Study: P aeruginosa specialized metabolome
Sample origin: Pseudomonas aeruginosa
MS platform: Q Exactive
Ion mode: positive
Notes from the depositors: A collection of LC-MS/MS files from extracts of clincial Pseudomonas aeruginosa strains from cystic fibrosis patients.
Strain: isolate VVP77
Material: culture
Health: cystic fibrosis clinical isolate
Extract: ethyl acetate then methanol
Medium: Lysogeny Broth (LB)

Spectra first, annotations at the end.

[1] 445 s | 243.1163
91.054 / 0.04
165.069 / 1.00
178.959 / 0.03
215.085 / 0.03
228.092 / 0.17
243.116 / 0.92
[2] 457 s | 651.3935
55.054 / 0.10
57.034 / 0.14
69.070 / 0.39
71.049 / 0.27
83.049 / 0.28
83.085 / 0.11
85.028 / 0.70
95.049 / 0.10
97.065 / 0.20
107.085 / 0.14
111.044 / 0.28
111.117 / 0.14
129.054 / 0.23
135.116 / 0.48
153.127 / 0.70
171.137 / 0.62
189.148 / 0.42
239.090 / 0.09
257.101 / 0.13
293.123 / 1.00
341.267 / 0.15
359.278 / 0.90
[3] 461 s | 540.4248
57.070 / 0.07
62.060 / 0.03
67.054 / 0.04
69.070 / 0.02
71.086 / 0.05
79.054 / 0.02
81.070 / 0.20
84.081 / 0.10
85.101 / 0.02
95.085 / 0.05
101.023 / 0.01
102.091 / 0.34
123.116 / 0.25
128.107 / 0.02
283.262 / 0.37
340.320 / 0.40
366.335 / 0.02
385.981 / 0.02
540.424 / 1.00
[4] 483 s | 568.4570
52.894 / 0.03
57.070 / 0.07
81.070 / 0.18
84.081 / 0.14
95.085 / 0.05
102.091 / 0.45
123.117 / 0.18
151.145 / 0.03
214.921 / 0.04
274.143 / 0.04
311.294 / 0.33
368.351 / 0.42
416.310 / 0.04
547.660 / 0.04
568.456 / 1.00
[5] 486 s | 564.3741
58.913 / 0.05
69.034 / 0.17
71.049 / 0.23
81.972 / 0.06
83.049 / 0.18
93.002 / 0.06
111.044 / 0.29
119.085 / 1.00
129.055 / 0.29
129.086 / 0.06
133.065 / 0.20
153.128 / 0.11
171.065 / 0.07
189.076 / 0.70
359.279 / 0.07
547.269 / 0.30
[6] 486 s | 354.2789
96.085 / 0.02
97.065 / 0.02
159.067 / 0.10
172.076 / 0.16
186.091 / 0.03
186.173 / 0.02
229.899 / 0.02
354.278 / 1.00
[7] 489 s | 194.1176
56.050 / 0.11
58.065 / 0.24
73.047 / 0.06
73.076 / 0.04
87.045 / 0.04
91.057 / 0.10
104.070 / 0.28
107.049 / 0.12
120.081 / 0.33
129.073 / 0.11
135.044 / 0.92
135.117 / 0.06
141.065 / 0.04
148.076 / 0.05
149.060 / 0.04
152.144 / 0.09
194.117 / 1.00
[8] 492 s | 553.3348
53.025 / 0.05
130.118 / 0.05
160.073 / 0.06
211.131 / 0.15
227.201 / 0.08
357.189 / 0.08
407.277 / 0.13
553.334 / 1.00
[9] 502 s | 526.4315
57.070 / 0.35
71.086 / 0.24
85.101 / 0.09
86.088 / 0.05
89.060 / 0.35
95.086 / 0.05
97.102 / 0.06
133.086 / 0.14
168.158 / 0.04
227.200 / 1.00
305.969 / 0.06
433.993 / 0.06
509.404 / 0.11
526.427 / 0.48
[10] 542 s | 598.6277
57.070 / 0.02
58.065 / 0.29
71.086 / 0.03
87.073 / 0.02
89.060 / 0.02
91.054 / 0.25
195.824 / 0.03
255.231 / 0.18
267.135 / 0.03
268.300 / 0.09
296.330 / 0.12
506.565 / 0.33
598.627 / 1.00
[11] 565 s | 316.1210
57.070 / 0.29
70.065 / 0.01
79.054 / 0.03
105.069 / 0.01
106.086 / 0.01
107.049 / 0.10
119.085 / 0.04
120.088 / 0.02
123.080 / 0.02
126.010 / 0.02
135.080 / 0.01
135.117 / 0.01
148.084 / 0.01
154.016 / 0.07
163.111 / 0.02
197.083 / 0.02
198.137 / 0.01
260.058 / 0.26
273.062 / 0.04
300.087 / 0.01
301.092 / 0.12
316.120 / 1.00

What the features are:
1 (243.1163): Composition C19H15+; not identified further. Likely class: Triphenyl compounds.
Peak assignments: 91.054: C7H7+ | 165.069: C13H9+ (C6H6 lost) | 228.092: C18H12+• | 243.116: C19H15+ precursor
2 (651.3935): Ion C32H59O13+, likely [M+H]+ of C32H58O13; structure open.
Candidates for C32H58O13 [M+H]+, with the chance of each: Rha-Rha-C10-C10, CCCCCCCC(CC(=O)O)OC(=O)CC(CCCCCCC)OC1OC(C)C(O)C(O)C1OC1OC(C)C(O)C(O)C1O (0.20) | CCCCCCCC(CC(=O)O)OC(=O)CC(CCCCCCC)OC1OC(C)C(O)C(OC2OC(C)C(O)C(O)C2O)C1O (0.05) | something else (0.75)
Peak assignments: 55.054: C4H7+ | 57.034: C3H5O+ | 69.070: C5H9+ | 71.049: C4H7O+ | 83.049: C5H7O+ | 83.085: C6H11+ | 85.028: C4H5O2+ | 95.049: C6H7O+ | 97.065: C6H9O+ | 107.085: C8H11+ | 111.044: C6H7O2+ | 111.117: C8H15+ | 129.054: C6H9O3+ | 135.116: C10H15+ | 153.127: C10H17O+ | 171.137: C10H19O2+ | 189.148: C10H21O3+ | 239.090: C12H15O5+ | 257.101: C12H17O6+ | 293.123: C12H21O8+ | 341.267: C20H37O4+ | 359.278: C20H39O5+
3 (540.4248): Ion C31H58NO6+, likely [M+H]+ of C31H57NO6; structure open. Likely class: Fatty Acyls. Confidence 0.94.
Candidates for C31H57NO6 [M+H]+, with the chance of each: CCCCCCCCCCCCCCCC(=O)OCCN1C(C)(C)CC(OC(=O)CCC(=O)O)CC1(C)C (in silico) (0.23) | something else (0.77)
Peak assignments: 57.070: C4H9+ | 62.060: C2H8NO+ | 67.054: C5H7+ | 69.070: C5H9+ | 71.086: C5H11+ | 79.054: C6H7+ | 81.070: C6H9+ | 84.081: C5H10N+ | 85.101: C6H13+ | 95.085: C7H11+ | 102.091: C5H12NO+ | 123.116: C9H15+ | 128.107: C7H14NO+ | 283.262: C18H35O2+ | 340.320: C21H42NO2+ | 366.335: C23H44NO2+ | 540.424: C31H58NO6+ precursor
4 (568.4570): Ion C33H62NO6+, likely [M+H]+ of C33H61NO6; structure open. Likely class: Fatty Acyls.
Candidates for C33H61NO6 [M+H]+, with the chance of each: CCCCCCCCCCCCCCCCCC(=O)OCCN1C(C)(C)CC(OC(=O)CCC(=O)O)CC1(C)C (in silico) (0.22) | something else (0.78)
Peak assignments: 57.070: C4H9+ | 81.070: C6H9+ | 84.081: C5H10N+ | 95.085: C7H11+ | 102.091: C5H12NO+ | 123.117: C9H15+ | 274.143: C16H20NO3+ | 311.294: C20H39O2+ | 368.351: C23H46NO2+ | 568.456: C33H62NO6+ precursor
5 (564.3741): Ion C28H54NO10+, likely [M+NH4]+ of C28H50O10; structure open. Confidence 0.99.
Candidates for C28H50O10 [M+NH4]+, with the chance of each: CCCCCCCC(CC(=O)O)OC(=O)CC(CCCCCCC)OC1OC(C)C(O)C(OC(C)=O)C1O (in silico) (0.12) | something else (0.88)
Peak assignments: 69.034: C4H5O+ | 71.049: C4H7O+ | 83.049: C5H7O+ | 111.044: C6H7O2+ | 119.085: C9H11+ | 129.055: C6H9O3+ | 133.065: C9H9O+ | 153.128: C10H17O+ | 171.065: C8H11O4+ | 189.076: C8H13O5+ | 359.279: C20H39O5+
6 (354.2789): Ion C24H36NO+, likely [M+H]+ of C24H35NO; structure open. Likely class: Quinolines and derivatives. Confidence 0.95.
Candidates for C24H35NO [M+H]+, with the chance of each: CCCCCCCCC=CCCCCCc1cc(=O)c2ccccc2[nH]1 (in silico) (0.12) | something else (0.88)
Peak assignments: 97.065: C6H9O+ | 159.067: C10H9NO+• | 172.076: C11H10NO+ | 186.091: C12H12NO+ | 354.278: C24H36NO+ precursor
7 (194.1176): Composition C11H16NO2+; not identified further.
Peak assignments: 56.050: C3H6N+ | 58.065: C3H8N+ | 87.045: C4H7O2+ | 104.070: C4H10NO2+ (C7H6 lost) | 107.049: C7H7O+ (C4H9NO lost) | 120.081: C8H10N+ (C3H6O2 lost) | 135.044: C8H7O2+ (C3H9N lost) | 135.117: C10H15+ (CHNO2 lost) | 148.076: C9H10NO+ (C2H6O lost) | 149.060: C9H9O2+ (C2H7N lost) | 194.117: C11H16NO2+ precursor
8 (553.3348): Ion C28H50NaO9+, likely [M+Na]+ of C28H50O9; structure open. Likely class: Fatty Acyls.
Candidates for C28H50O9 [M+Na]+, with the chance of each: CCCCCCCC=CC(CC(=O)O)OC(=O)CC(CCCCCCC)OC1OC(C)C(O)C(O)C1O (in silico) (0.10) | CCCCC=CCCCC(CC(=O)OC(CCCCCCC)CC(=O)O)OC1OC(C)C(O)C(O)C1O (0.08) | something else (0.82)
Peak assignments: 211.131: C10H20NaO3+ | 227.201: C14H27O2+ | 553.334: C28H50NaO9+ precursor
9 (526.4315): Ion C27H60NO8+, likely [M+NH4]+ of C27H56O8; structure open. Likely class: Organooxygen compounds. Confidence 0.95.
Candidates for C27H56O8 [M+NH4]+, with the chance of each: CCCCCCCCCCCCCOCCOCCOCCOCCOCCOCCOCCO (0.45) | CC(C)CCCCCCCCCCOCCOCCOCCOCCOCCOCCOCCO (0.08) | CCCCCCCCCCCOCCOCCOCCOCCOCCOCCOCCOCC (in silico) (0.04) | CCCCCCCCCCCCOCC(C)OCCOCCOCCOCCOCCOCCO (0.03) | something else (0.40)
Peak assignments: 57.070: C4H9+ | 71.086: C5H11+ | 85.101: C6H13+ | 95.086: C7H11+ | 97.102: C7H13+ | 227.200: C14H27O2+ | 509.404: C27H57O8+ (NH3 lost) | 526.427: C27H60NO8+ precursor
10 (598.6277): Ion C42H80N+, likely [M]+ of C42H80N; structure open. Likely class: Benzene and substituted derivatives.
Candidates for C42H80N [M]+, with the chance of each: CCCCCCCCCCCCCCCCCC[N+](C)(CCCCCCCCCCCCCCCC)Cc1ccccc1 (in silico) (0.19) | benzyl-di(heptadecyl)-methylazanium, CCCCCCCCCCCCCCCCC[N+](C)(CCCCCCCCCCCCCCCCC)Cc1ccccc1 (0.07) | something else (0.74)
Peak assignments: 57.070: C4H9+ | 58.065: C3H8N+ | 71.086: C5H11+ | 91.054: C7H7+ | 268.300: C18H38N+ | 296.330: C20H42N+ | 506.565: C35H72N+ (C7H8 lost) | 598.627: C42H80N+ precursor
11 (316.1210): Bumetrizole, Cc1cc(-n2nc3ccc(Cl)cc3n2)c(O)c(C(C)(C)C)c1; C17H18ClN3O, [M+H]+. No standard was run. Likely class: Azoles.
Candidates for C17H18ClN3O [M+H]+, with the chance of each: Bumetrizole, Cc1cc(-n2nc3ccc(Cl)cc3n2)c(O)c(C(C)(C)C)c1 (0.97) | something else (0.03)
Peak assignments: 57.070: C4H9+ (*C(C)(C)C) | 79.054: C6H7+ | 107.049: C7H7O+ | 119.085: C9H11+ | 123.080: C8H11O+ | 126.010: C6H5ClN+ | 154.016: C6H5ClN3+ (*n1nc2ccc(Cl)cc2n1) | 163.111: C11H15O+ (*c1cc(C)cc(C(C)(C)C)c1O) | 197.083: C10H14ClN2+ | 260.058: C13H11ClN3O+ (*c1cc(C)cc(-n2nc3ccc(Cl)cc3n2)c1O) | 316.120: C17H19ClN3O+ precursor
